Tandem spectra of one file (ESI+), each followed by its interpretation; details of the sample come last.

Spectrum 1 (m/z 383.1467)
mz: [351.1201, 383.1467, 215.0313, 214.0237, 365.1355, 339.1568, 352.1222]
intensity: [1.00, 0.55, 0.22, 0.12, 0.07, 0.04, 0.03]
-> C20H24NaO6+; most likely C20H24O6 as [M+Na]+. No structure assigned. Retention 125 s.
Assigned peaks: 214.0237 = C10H7NaO4+•; 215.0313 = C10H8NaO4+ (loss of C10H16O2); 351.1201 = C19H20NaO5+ (loss of CH4O); 365.1355 = C20H22NaO5+ (loss of H2O); 383.1467 = precursor

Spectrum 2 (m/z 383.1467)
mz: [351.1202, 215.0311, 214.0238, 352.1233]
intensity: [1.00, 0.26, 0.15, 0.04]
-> C20H24NaO6+; most likely C20H24O6 as [M+Na]+. No structure assigned. Retention 125 s.
Assigned peaks: 214.0238 = C10H7NaO4+•; 215.0311 = C10H8NaO4+ (loss of C10H16O2); 351.1202 = C19H20NaO5+ (loss of CH4O)

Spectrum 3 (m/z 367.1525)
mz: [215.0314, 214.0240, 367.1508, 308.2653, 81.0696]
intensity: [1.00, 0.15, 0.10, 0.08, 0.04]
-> C20H24NaO5+; most likely C20H24O5 as [M+Na]+. No structure assigned. Retention 120 s.
Assigned peaks: 81.0696 = C6H9+; 214.0240 = C10H7NaO4+•; 215.0314 = C10H8NaO4+ (loss of C10H16O); 367.1508 = precursor
Structure candidates for C20H24O5 [M+Na]+, most likely first: COc1cc2ccc(=O)oc2cc1OCC=C(C)CCC=C(C)CO, p=8%; C=C(C)C(O)CCC(C)=CCOc1cc2oc(=O)ccc2cc1OC, p=4%; COc1c(OCC=C(C)CCC2OC2(C)C)ccc2ccc(=O)oc12, p=3%; none of these, p=85%

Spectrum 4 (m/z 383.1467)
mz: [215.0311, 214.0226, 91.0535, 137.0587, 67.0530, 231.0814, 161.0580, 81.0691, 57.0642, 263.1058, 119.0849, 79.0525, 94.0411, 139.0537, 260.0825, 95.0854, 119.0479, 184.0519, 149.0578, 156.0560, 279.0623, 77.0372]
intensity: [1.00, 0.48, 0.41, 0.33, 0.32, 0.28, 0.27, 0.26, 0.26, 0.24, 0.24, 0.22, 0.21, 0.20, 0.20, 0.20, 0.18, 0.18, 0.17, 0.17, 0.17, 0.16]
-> C20H24NaO6+; most likely C20H24O6 as [M+Na]+. No structure assigned. Retention 125 s.
Assigned peaks: 81.0691 = C6H9+; 91.0535 = C7H7+; 94.0411 = C6H6O+•; 95.0854 = C7H11+; 119.0479 = C8H7O+; 119.0849 = C9H11+; 137.0587 = C8H9O2+; 139.0537 = C11H7+; 149.0578 = C7H10NaO2+; 156.0560 = C11H8O+•; 184.0519 = C12H8O2+•; 214.0226 = C10H7NaO4+•; 215.0311 = C10H8NaO4+ (loss of C10H16O2); 260.0825 = C18H12O2+•; 263.1058 = C18H15O2+ (loss of C2H9NaO4); 279.0623 = C15H12NaO4+ (loss of C5H12O2)
Structure candidates for C20H24O6 [M+Na]+, most likely first: C=C(C)C(O)CCC(=C)C(O)COc1ccc2ccc(=O)oc2c1OC, p=7%; COc1c(OCC=C(C)CC=CC(C)(C)OO)ccc2ccc(=O)oc12, p=4%; none of these, p=89%

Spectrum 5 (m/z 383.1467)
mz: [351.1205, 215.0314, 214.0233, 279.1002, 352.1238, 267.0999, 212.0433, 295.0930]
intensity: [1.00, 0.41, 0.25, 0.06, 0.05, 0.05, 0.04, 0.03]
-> C20H24NaO6+; most likely C20H24O6 as [M+Na]+. No structure assigned. Retention 127 s.
Assigned peaks: 214.0233 = C10H7NaO4+•; 215.0314 = C10H8NaO4+ (loss of C10H16O2); 279.1002 = C18H15O3+ (loss of C2H9NaO3); 351.1205 = C19H20NaO5+ (loss of CH4O)

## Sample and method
Species: Thapsia garganica
Preparation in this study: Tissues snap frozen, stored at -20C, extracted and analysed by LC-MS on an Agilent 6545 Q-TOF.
Project: Thapsia Chemical Defense
Keywords: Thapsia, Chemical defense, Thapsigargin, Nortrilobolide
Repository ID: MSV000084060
